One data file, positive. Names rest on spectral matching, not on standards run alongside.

{"spectrum_id": 1, "precursor": 108.0808, "charge": "1+", "mass_to_charge": [41.0394, 42.0352, 65.0388, 67.0542, 80.0494, 81.0576, 81.0695, 92.0491, 93.0552, 108.0806], "relInt": [12, 1, 15, 16, 6, 2, 5, 16, 9, 100], "assignment": ["C3H5+", "", "C5H5+", "C5H7+", "C5H6N+", "", "", "C6H6N+", "", "C7H10N+ precursor"]}
ID: [M+H]+, C7H9N, Cc1cccc(C)n1, 2,6-Dimethylpyridine [level 2].

{"spectrum_id": 2, "precursor": 100.1122, "charge": "1+", "mass_to_charge": [41.0389, 42.0336, 44.0501, 55.0541, 55.9350, 56.0514, 58.0296, 58.0662, 69.0344, 70.0661, 71.9284, 72.0809, 72.9370, 82.0640, 83.0833, 98.0592, 100.1116], "relInt": [8, 3, 100, 27, 6, 5, 32, 5, 16, 3, 8, 37, 10, 3, 3, 3, 21], "assignment": ["C3H5+", "", "C2H6N+", "C4H7+", "", "", "", "", "", "", "", "C4H10N+", "", "", "", "", "C6H14N+ precursor"]}
ID: Likely formula C6H13N ([M+H]+, ion C6H14N+). (p = 0.97).
Chance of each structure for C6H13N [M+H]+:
- CC1CCCCN1, p=13%
- Cyclohexylamine, NC1CCCCC1, p=6%
- 2,5-dimethylpyrrolidine, CC1CCC(C)N1, p=3%
- none of these, p=78%

{"spectrum_id": 3, "precursor": 118.1228, "charge": "1+", "mass_to_charge": [44.0500, 45.0341, 46.0656, 58.0654, 59.0733, 67.9342, 72.0810, 74.0965, 90.0922, 100.1118, 118.1224], "relInt": [100, 56, 9, 30, 17, 3, 81, 29, 2, 63, 25], "assignment": ["C2H6N+", "C2H5O+", "C2H8N+", "C3H8N+", "", "", "C4H10N+", "C4H12N+", "", "C6H14N+", "C6H16NO+ precursor"]}
ID: [M+H]+ of N,N-Diethylethanolamine (C6H15NO); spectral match. CCN(CC)CCO.

{"spectrum_id": 4, "precursor": 118.1228, "charge": "1+", "mass_to_charge": [44.0500, 45.0341, 46.0657, 58.0650, 59.0734, 70.0648, 72.0811, 72.9370, 74.0967, 90.0913, 100.1119, 118.1223], "relInt": [100, 44, 7, 15, 17, 5, 74, 2, 39, 2, 50, 38], "assignment": ["C2H6N+", "C2H5O+", "C2H8N+", "C3H8N+", "", "C4H8N+", "C4H10N+", "", "C4H12N+", "", "C6H14N+", "C6H16NO+ precursor"]}
ID: C6H15NO, seen as [M+H]+. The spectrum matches N,N-Diethylethanolamine, CCN(CC)CCO (MSI level 2).

{"spectrum_id": 5, "precursor": 100.1122, "charge": "1+", "mass_to_charge": [41.0384, 44.0500, 55.0545, 58.0289, 69.0324, 70.0643, 71.9289, 71.9516, 72.0806, 72.9371, 82.0633, 98.0575, 100.1117], "relInt": [8, 100, 24, 31, 5, 6, 7, 3, 36, 8, 4, 5, 26], "assignment": ["C3H5+", "C2H6N+", "C4H7+", "", "", "C4H8N+", "", "", "C4H10N+", "", "", "", "C6H14N+ precursor"]}
ID: Likely formula C6H13N ([M+H]+, ion C6H14N+). (p = 0.97).
Chance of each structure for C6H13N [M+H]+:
- CC1CCCCN1, p=13%
- Cyclohexylamine, NC1CCCCC1, p=6%
- 2,5-dimethylpyrrolidine, CC1CCC(C)N1, p=3%
- none of these, p=78%

{"spectrum_id": 6, "precursor": 186.2212, "charge": "1+", "mass_to_charge": [41.0393, 42.0447, 57.0702, 74.0967, 128.1420, 130.1590, 131.1600, 186.2208], "relInt": [21, 2, 58, 28, 3, 53, 1, 100], "assignment": ["C3H5+", "", "C4H9+", "C4H12N+", "", "C8H20N+", "", "C12H28N+ precursor"]}
ID: Ion formula C12H28N+; adduct and structure open. Likely class: Organonitrogen compounds. (p = 1.00).

{"spectrum_id": 7, "precursor": 186.2212, "charge": "1+", "mass_to_charge": [41.0387, 46.0663, 56.0567, 57.0702, 72.0802, 74.0963, 128.1438, 130.1586, 186.2208], "relInt": [15, 2, 2, 37, 1, 14, 9, 47, 100], "assignment": ["", "", "", "C4H9+", "C4H10N+", "C4H12N+", "C8H18N+", "C8H20N+", "C12H28N+ precursor"]}
ID: Neutral formula C12H27N ([M+H]+); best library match Tributylamine, SMILES CCCCN(CCCC)CCCC.

{"spectrum_id": 8, "precursor": 108.0808, "charge": "1+", "mass_to_charge": [41.0389, 42.0337, 53.0385, 65.0383, 66.0468, 67.0540, 79.0547, 80.0261, 80.0484, 81.0687, 81.1061, 92.0493, 93.0569, 108.0803], "relInt": [12, 4, 8, 19, 5, 18, 6, 1, 4, 4, 1, 10, 6, 100], "assignment": ["C3H5+", "C2H4N+", "", "C5H5+", "", "C5H7+", "C6H7+", "", "C5H6N+", "", "", "C6H6N+", "C6H7N+•", "C7H10N+ precursor"]}
ID: [M+H]+, C7H9N, Cc1cccc(C)n1, 2,6-Dimethylpyridine [level 2].

{"spectrum_id": 9, "precursor": 108.0808, "charge": "1+", "mass_to_charge": [41.0388, 53.0387, 54.0347, 62.9998, 65.0374, 66.0335, 66.0448, 67.0541, 80.0489, 81.0560, 92.0484, 93.0571, 108.0802], "relInt": [18, 4, 5, 3, 5, 1, 2, 21, 5, 1, 10, 6, 100], "assignment": ["C3H5+", "", "", "", "C5H5+", "", "", "C5H7+", "C5H6N+", "", "C6H6N+", "C6H7N+•", "C7H10N+ precursor"]}
ID: Formula C7H9N, ion [M+H]+. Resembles 2,6-Dimethylpyridine (Cc1cccc(C)n1) but not peak for peak; possibly an isomer.

{"spectrum_id": 10, "precursor": 118.1228, "charge": "1+", "mass_to_charge": [44.0501, 45.0340, 46.0653, 58.0657, 59.0726, 70.0655, 72.0808, 74.0966, 100.1120, 118.1220], "relInt": [100, 33, 13, 22, 12, 5, 76, 23, 41, 32], "assignment": ["C2H6N+", "C2H5O+", "C2H8N+", "C3H8N+", "", "C4H8N+", "C4H10N+", "C4H12N+", "C6H14N+", "C6H16NO+ precursor"]}
ID: C6H15NO, seen as [M+H]+. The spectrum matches N,N-Diethylethanolamine, CCN(CC)CCO (MSI level 2).

{"spectrum_id": 11, "precursor": 118.1228, "charge": "1+", "mass_to_charge": [42.0335, 44.0498, 45.0339, 46.0651, 58.0651, 59.0730, 70.0641, 72.0807, 72.9355, 74.0962, 88.0748, 90.0926, 100.1114, 118.1224], "relInt": [2, 100, 58, 10, 30, 15, 2, 85, 3, 45, 2, 4, 70, 29], "assignment": ["", "C2H6N+", "C2H5O+", "C2H8N+", "C3H8N+", "", "C4H8N+", "C4H10N+", "", "C4H12N+", "", "", "C6H14N+", "C6H16NO+ precursor"]}
ID: N,N-Diethylethanolamine, C6H15NO, [M+H]+, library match (level 2). SMILES CCN(CC)CCO.

{"spectrum_id": 12, "precursor": 100.1122, "charge": "1+", "mass_to_charge": [41.0392, 42.0344, 44.0499, 55.0549, 58.0291, 58.0648, 69.0342, 70.0652, 71.0467, 71.0743, 71.9291, 72.0808, 72.9367, 82.0658, 100.1106], "relInt": [7, 14, 100, 29, 51, 6, 5, 5, 2, 2, 9, 23, 17, 4, 21], "assignment": ["C3H5+", "C2H4N+", "C2H6N+", "C4H7+", "", "C3H8N+", "", "C4H8N+", "", "", "", "C4H10N+", "", "", ""]}
ID: Likely formula C6H13N ([M+H]+, ion C6H14N+). (p = 0.97).
Chance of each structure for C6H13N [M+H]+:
- CC1CCCCN1, p=13%
- Cyclohexylamine, NC1CCCCC1, p=6%
- 2,5-dimethylpyrrolidine, CC1CCC(C)N1, p=3%
- none of these, p=78%

{"spectrum_id": 13, "precursor": 369.3510, "charge": "1+", "mass_to_charge": [81.0703, 83.0853, 85.1008, 95.0842, 109.1010, 121.0996, 133.0996, 135.1157, 147.1159, 149.1326, 161.1320, 175.1473, 203.1794, 215.1781, 233.2242, 243.2096, 257.2257, 369.3503], "relInt": [40, 16, 12, 31, 51, 17, 12, 22, 21, 24, 33, 17, 14, 22, 13, 14, 14, 100], "assignment": ["C6H9+", "C6H11+", "C6H13+", "", "C8H13+", "", "", "C10H15+", "C11H15+", "C11H17+", "C12H17+", "C13H19+", "C15H23+", "C16H23+", "", "C18H27+", "C19H29+", "C27H45+ precursor"]}
ID: Ion formula C27H45+; adduct and structure open. (p = 1.00).

{"spectrum_id": 14, "precursor": 367.3355, "charge": "1+", "mass_to_charge": [55.0548, 57.0691, 67.0539, 81.0696, 95.0853, 107.0838, 133.1008, 137.1303, 145.0998, 147.1155, 157.1008, 159.1149, 161.1303, 163.1476, 201.1632, 233.2225, 247.2389, 367.3333], "relInt": [16, 20, 27, 77, 71, 24, 26, 22, 55, 29, 17, 28, 17, 16, 33, 18, 32, 100], "assignment": ["C4H7+", "C4H9+", "C5H7+", "C6H9+", "C7H11+", "", "C10H13+", "", "C11H13+", "C11H15+", "C12H13+", "", "", "C12H19+", "C15H21+", "", "", "C27H43+ precursor"]}
ID: Ion formula C27H43+; adduct and structure open. (p = 0.98).

{"spectrum_id": 15, "precursor": 186.2212, "charge": "1+", "mass_to_charge": [41.0391, 57.0699, 72.0812, 74.0962, 125.9610, 128.1432, 130.1582, 186.2203], "relInt": [9, 48, 3, 17, 1, 5, 47, 100], "assignment": ["", "C4H9+", "C4H10N+", "C4H12N+", "", "C8H18N+", "C8H20N+", "C12H28N+ precursor"]}
ID: Level 2: Tributylamine | C12H27N | [M+H]+ | CCCCN(CCCC)CCCC.

{"spectrum_id": 16, "precursor": 186.2212, "charge": "1+", "mass_to_charge": [41.0388, 44.0501, 45.9933, 57.0701, 74.0966, 86.0957, 128.1442, 130.1589, 186.2205], "relInt": [4, 3, 2, 41, 27, 1, 4, 45, 100], "assignment": ["", "", "", "C4H9+", "C4H12N+", "C5H12N+", "", "C8H20N+", "C12H28N+ precursor"]}
ID: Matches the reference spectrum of Tributylamine. Formula C12H27N, ion [M+H]+, structure CCCCN(CCCC)CCCC.

{"spectrum_id": 17, "precursor": 118.1228, "charge": "1+", "mass_to_charge": [44.0501, 45.0340, 46.0653, 58.0653, 59.0735, 67.9355, 70.0652, 72.0810, 74.0964, 76.9330, 90.0913, 100.1121, 118.1219], "relInt": [100, 46, 8, 25, 12, 3, 4, 86, 23, 2, 2, 56, 30], "assignment": ["C2H6N+", "C2H5O+", "C2H8N+", "C3H8N+", "", "", "C4H8N+", "C4H10N+", "C4H12N+", "", "", "C6H14N+", "C6H16NO+ precursor"]}
ID: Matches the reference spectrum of N,N-Diethylethanolamine. Formula C6H15NO, ion [M+H]+, structure CCN(CC)CCO.

{"spectrum_id": 18, "precursor": 108.0808, "charge": "1+", "mass_to_charge": [41.0386, 42.0342, 53.0389, 57.9306, 65.0389, 67.0535, 80.0501, 81.0580, 91.0364, 92.0514, 93.0563, 108.0804], "relInt": [15, 10, 2, 1, 13, 15, 3, 2, 3, 14, 6, 100], "assignment": ["C3H5+", "C2H4N+", "", "", "C5H5+", "C5H7+", "C5H6N+", "", "", "", "", "C7H10N+ precursor"]}
ID: [M+H]+ of 2,6-Dimethylpyridine (C7H9N); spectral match. Cc1cccc(C)n1.

{"spectrum_id": 19, "precursor": 118.1228, "charge": "1+", "mass_to_charge": [44.0500, 45.0341, 46.0654, 58.0653, 59.0734, 67.9343, 72.0808, 72.9366, 74.0963, 90.0912, 100.1120, 118.1227], "relInt": [100, 35, 7, 28, 16, 2, 69, 2, 24, 2, 46, 27], "assignment": ["C2H6N+", "C2H5O+", "C2H8N+", "C3H8N+", "", "", "C4H10N+", "", "C4H12N+", "", "C6H14N+", "C6H16NO+ precursor"]}
ID: Neutral formula C6H15NO ([M+H]+); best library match N,N-Diethylethanolamine, SMILES CCN(CC)CCO.

{"spectrum_id": 20, "precursor": 100.1122, "charge": "1+", "mass_to_charge": [41.0265, 41.0383, 43.0172, 44.0500, 45.0343, 55.0545, 55.9331, 58.0287, 58.0656, 69.0343, 70.0654, 71.9309, 72.0806, 72.9380, 83.0847, 100.1112], "relInt": [3, 3, 4, 100, 4, 42, 4, 62, 5, 11, 6, 10, 38, 5, 16, 16], "assignment": ["", "", "", "C2H6N+", "", "C4H7+", "", "", "C3H8N+", "", "C4H8N+", "", "C4H10N+", "", "C6H11+", "C6H14N+ precursor"]}
ID: Likely formula C6H13N ([M+H]+, ion C6H14N+). (p = 0.97).
Chance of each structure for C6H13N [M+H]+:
- CC1CCCCN1, p=13%
- Cyclohexylamine, NC1CCCCC1, p=6%
- 2,5-dimethylpyrrolidine, CC1CCC(C)N1, p=3%
- none of these, p=78%

{"spectrum_id": 21, "precursor": 100.1122, "charge": "1+", "mass_to_charge": [41.0394, 43.0171, 43.0539, 44.0496, 45.0346, 55.0545, 55.9347, 56.0487, 58.0287, 69.0327, 71.0493, 71.9295, 71.9527, 72.0804, 72.9362, 82.0650, 83.0843, 100.1117], "relInt": [6, 4, 3, 100, 4, 29, 14, 2, 38, 3, 4, 12, 3, 30, 5, 7, 3, 31], "assignment": ["C3H5+", "", "", "C2H6N+", "", "C4H7+", "", "", "", "", "", "", "", "C4H10N+", "", "", "", "C6H14N+ precursor"]}
ID: Likely formula C6H13N ([M+H]+, ion C6H14N+). (p = 0.96).
Chance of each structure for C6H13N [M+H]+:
- CC1CCCCN1, p=13%
- Cyclohexylamine, NC1CCCCC1, p=6%
- 2,5-dimethylpyrrolidine, CC1CCC(C)N1, p=3%
- none of these, p=78%

{"spectrum_id": 22, "precursor": 419.3152, "charge": "1+", "mass_to_charge": [43.0539, 55.0538, 57.0704, 58.0730, 64.9763, 71.0854, 85.0997, 88.9787, 149.0227, 150.0267, 159.9651, 204.9858, 227.1535, 282.9940, 289.1747, 360.9755, 373.2456, 387.8481], "relInt": [32, 8, 69, 4, 8, 100, 40, 7, 89, 13, 7, 7, 2, 5, 2, 2, 6, 2], "assignment": ["C3H7+", "", "C4H9+", "", "", "C5H11+", "", "", "C8H5O3+", "", "", "", "", "", "", "", "", ""]}
ID: C26H42O4, seen as [M+H]+. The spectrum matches Bis(3,5,5-trimethylhexyl) phthalate, CC(CCOC(=O)c1ccccc1C(=O)OCCC(C)CC(C)(C)C)CC(C)(C)C (MSI level 2). A positional isomer or stereoisomer could give the same spectrum.

{"spectrum_id": 23, "precursor": 186.2212, "charge": "1+", "mass_to_charge": [41.0386, 44.0503, 57.0698, 74.0962, 86.0964, 88.0755, 128.1442, 130.1591, 186.2212], "relInt": [13, 3, 45, 15, 2, 1, 9, 46, 100], "assignment": ["C3H5+", "C2H6N+", "C4H9+", "C4H12N+", "", "", "", "C8H20N+", "C12H28N+ precursor"]}
ID: Ion formula C12H28N+; adduct and structure open. Likely class: Organonitrogen compounds. (p = 1.00).

{"spectrum_id": 24, "precursor": 186.2212, "charge": "1+", "mass_to_charge": [41.0390, 44.0502, 57.0703, 74.0969, 86.0959, 93.0585, 123.0792, 128.1434, 130.1587, 131.1616, 143.0702, 186.2211], "relInt": [19, 1, 46, 16, 3, 2, 1, 6, 54, 1, 1, 100], "assignment": ["", "", "C4H9+", "C4H12N+", "C5H12N+", "", "", "C8H18N+", "C8H20N+", "", "", "C12H28N+ precursor"]}
ID: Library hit: Tributylamine; C12H27N; [M+H]+; CCCCN(CCCC)CCCC.

{"spectrum_id": 25, "precursor": 118.1228, "charge": "1+", "mass_to_charge": [44.0500, 45.0341, 46.0648, 58.0653, 59.0736, 70.0647, 72.0811, 74.0965, 100.1118, 118.1225], "relInt": [100, 45, 7, 15, 7, 2, 59, 24, 52, 32], "assignment": ["C2H6N+", "C2H5O+", "C2H8N+", "C3H8N+", "", "C4H8N+", "C4H10N+", "C4H12N+", "C6H14N+", "C6H16NO+ precursor"]}
ID: C6H15NO, seen as [M+H]+. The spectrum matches N,N-Diethylethanolamine, CCN(CC)CCO (MSI level 2).

{"spectrum_id": 26, "precursor": 108.0808, "charge": "1+", "mass_to_charge": [41.0387, 42.0336, 53.0389, 55.0430, 65.0390, 66.0448, 67.0545, 79.0539, 80.0518, 81.0441, 81.0548, 91.0538, 92.0499, 93.0561, 106.0665, 108.0807], "relInt": [20, 4, 3, 4, 13, 4, 9, 6, 1, 4, 4, 4, 14, 10, 3, 100], "assignment": ["C3H5+", "C2H4N+", "", "", "C5H5+", "", "C5H7+", "C6H7+", "", "", "", "", "C6H6N+", "C6H7N+•", "", "C7H10N+ precursor"]}
ID: [M+H]+ of 2,6-Dimethylpyridine (C7H9N); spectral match. Cc1cccc(C)n1.

{"spectrum_id": 27, "precursor": 118.1228, "charge": "1+", "mass_to_charge": [44.0498, 45.0338, 46.0655, 58.0648, 59.0729, 70.0651, 72.0808, 72.9333, 74.0965, 100.1118, 118.1221], "relInt": [100, 31, 7, 22, 16, 3, 61, 3, 19, 48, 29], "assignment": ["C2H6N+", "C2H5O+", "C2H8N+", "C3H8N+", "", "C4H8N+", "C4H10N+", "", "C4H12N+", "C6H14N+", "C6H16NO+ precursor"]}
ID: Putatively N,N-Diethylethanolamine (C6H15NO, [M+H]+): CCN(CC)CCO.

{"spectrum_id": 28, "precursor": 108.0808, "charge": "1+", "mass_to_charge": [41.0387, 42.0332, 56.0496, 65.0389, 67.0539, 79.0543, 80.0489, 81.0577, 92.0489, 93.0552, 104.0562, 108.0802], "relInt": [15, 1, 3, 14, 28, 1, 5, 3, 8, 4, 1, 100], "assignment": ["C3H5+", "C2H4N+", "", "C5H5+", "C5H7+", "C6H7+", "C5H6N+", "", "C6H6N+", "", "", "C7H10N+ precursor"]}
ID: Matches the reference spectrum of 2,6-Dimethylpyridine. Formula C7H9N, ion [M+H]+, structure c1ccc(C)nc1C.

{"spectrum_id": 29, "precursor": 100.1122, "charge": "1+", "mass_to_charge": [41.0392, 44.0499, 55.0542, 56.0491, 58.0288, 58.9544, 68.9423, 69.0336, 70.0648, 71.9292, 72.0811, 72.9369, 82.0629, 84.9440, 98.0588, 100.1116], "relInt": [9, 100, 26, 2, 31, 3, 3, 2, 3, 12, 29, 7, 3, 2, 4, 27], "assignment": ["C3H5+", "C2H6N+", "C4H7+", "", "", "", "", "", "", "", "C4H10N+", "", "", "", "", "C6H14N+ precursor"]}
ID: Likely formula C6H13N ([M+H]+, ion C6H14N+). (p = 0.97).
Chance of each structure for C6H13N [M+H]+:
- CC1CCCCN1, p=13%
- Cyclohexylamine, NC1CCCCC1, p=6%
- 2,5-dimethylpyrrolidine, CC1CCC(C)N1, p=3%
- none of these, p=78%

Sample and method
Organism: Homo sapiens
Instrument: 6545 Q-TOF LC/MS
Study: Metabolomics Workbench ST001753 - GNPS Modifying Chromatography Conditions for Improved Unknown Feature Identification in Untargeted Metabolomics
